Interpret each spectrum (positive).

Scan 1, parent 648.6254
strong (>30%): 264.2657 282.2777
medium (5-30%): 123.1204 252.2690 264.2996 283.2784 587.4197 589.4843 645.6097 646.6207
Head-group and chain ions give ceramide: Cer 18:1;O2/24:1, C42H81NO3, [M+H]+. Retention time: 9.8 min.
Peak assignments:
  282.2777 C18H36NO+
  264.2657 C18H34N+
  252.2690 C17H34N+

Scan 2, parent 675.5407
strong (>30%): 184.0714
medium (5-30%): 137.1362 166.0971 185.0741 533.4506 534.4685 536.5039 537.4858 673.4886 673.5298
sphingomyelin; SM 32:1;O2; C37H75N2O6P; [M+H]+. Only the total of carbons and double bonds is known. Retention time: 9.9 min.
Peak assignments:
  536.5039 C34H66NO3+
  166.0971 C10H14O2+•

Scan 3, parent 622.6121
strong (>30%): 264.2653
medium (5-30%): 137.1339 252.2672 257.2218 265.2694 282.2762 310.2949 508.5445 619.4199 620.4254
Fragments are those of a ceramide. Mass fits Cer 18:1;O2/22:0, C40H79NO3, as [M+H]+. Retention time: 10.2 min.
Peak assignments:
  508.5445 C34H70NO+
  282.2762 C18H36NO+
  252.2672 C17H34N+

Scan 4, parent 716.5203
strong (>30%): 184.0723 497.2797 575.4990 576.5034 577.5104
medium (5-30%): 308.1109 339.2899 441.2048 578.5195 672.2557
Composition C39H75NO8P+; not identified further. Likely class: Glycerophospholipids. (p = 0.97). Retention time: 10.4 min.
Peak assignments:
  575.4990 C37H67O4+
  339.2899 C21H39O3+

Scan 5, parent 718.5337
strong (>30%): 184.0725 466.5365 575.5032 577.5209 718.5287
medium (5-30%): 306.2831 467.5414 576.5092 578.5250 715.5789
Composition C39H77NO8P+; not identified further. Likely class: Glycerophospholipids. (p = 0.93). Retention time: 10.8 min.
Peak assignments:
  718.5287 C39H77NO8P+ (precursor)
  577.5209 C37H69O4+
  575.5032 C37H67O4+

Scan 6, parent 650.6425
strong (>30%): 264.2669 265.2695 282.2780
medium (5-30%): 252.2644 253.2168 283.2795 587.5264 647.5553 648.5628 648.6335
Level 3: Cer 18:1;O2/24:0 | C42H83NO3 | [M+H]+. Double-bond positions are not determined. Retention time: 11.1 min.
Peak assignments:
  282.2780 C18H36NO+
  264.2669 C18H34N+
  253.2168 C16H29O2+

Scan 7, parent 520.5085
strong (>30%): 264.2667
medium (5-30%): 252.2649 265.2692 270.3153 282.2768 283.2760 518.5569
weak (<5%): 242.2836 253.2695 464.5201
Level 3: Cer 18:1;O2/16:0 | C34H67NO3 | [M+H-H2O]+. Double-bond positions are not determined. Retention time: 11.2 min.
Peak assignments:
  464.5201 C32H66N+
  282.2768 C18H36NO+
  270.3153 C18H40N+
  264.2667 C18H34N+

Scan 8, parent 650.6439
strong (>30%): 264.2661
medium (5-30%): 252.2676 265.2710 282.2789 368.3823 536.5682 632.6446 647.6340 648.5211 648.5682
Cer 18:1;O2/24:0, C42H83NO3, [M+H]+; ceramide by its class-specific fragments. Double-bond positions are not determined. Retention time: 11.7 min.
Peak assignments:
  282.2789 C18H36NO+
  264.2661 C18H34N+
  252.2676 C17H34N+

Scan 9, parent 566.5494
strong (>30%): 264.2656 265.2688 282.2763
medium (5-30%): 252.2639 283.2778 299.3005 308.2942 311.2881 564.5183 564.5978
[M+H]+ of Cer 18:1;O2/18:0, C36H71NO3 (rule-based lipid annotation). Retention time: 12.3 min.
Peak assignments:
  308.2942 C20H38NO+
  282.2763 C18H36NO+

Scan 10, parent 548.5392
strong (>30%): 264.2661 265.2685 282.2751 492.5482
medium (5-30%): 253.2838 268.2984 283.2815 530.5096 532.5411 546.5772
[M+H-H2O]+ of Cer 18:1;O2/18:0, C36H71NO3 (rule-based lipid annotation). Retention time: 12.5 min.
Peak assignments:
  492.5482 C34H70N+
  268.2984 C18H38N+
  264.2661 C18H34N+

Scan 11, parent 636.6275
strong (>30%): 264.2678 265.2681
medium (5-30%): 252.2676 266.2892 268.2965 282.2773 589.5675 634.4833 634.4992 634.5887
Lipid: Cer 18:1;O2/23:0 (C41H81NO3, [M+H]+). Retention time: 12.6 min.
Peak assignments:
  282.2773 C18H36NO+
  264.2678 C18H34N+
  252.2676 C17H34N+

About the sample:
Source: Homo sapiens
MS platform: maXis
Study design: Sputum from cystic fibrosis patients was cultured at different pH values (5 to 8.5) to see how pH changes the sputum metabolome. Each patient sample is compared across the pH series, with uncultured sputum and a control series (Con) also included.
This injection: material: cystic fibrosis sputum; clinical group: cystic fibrosis; treatment: culture in medium at set pH; dose: pH 7.5
Dataset: WinCF pH Experiment Dec 2015
Tags: Cystic Fibrosis
MassIVE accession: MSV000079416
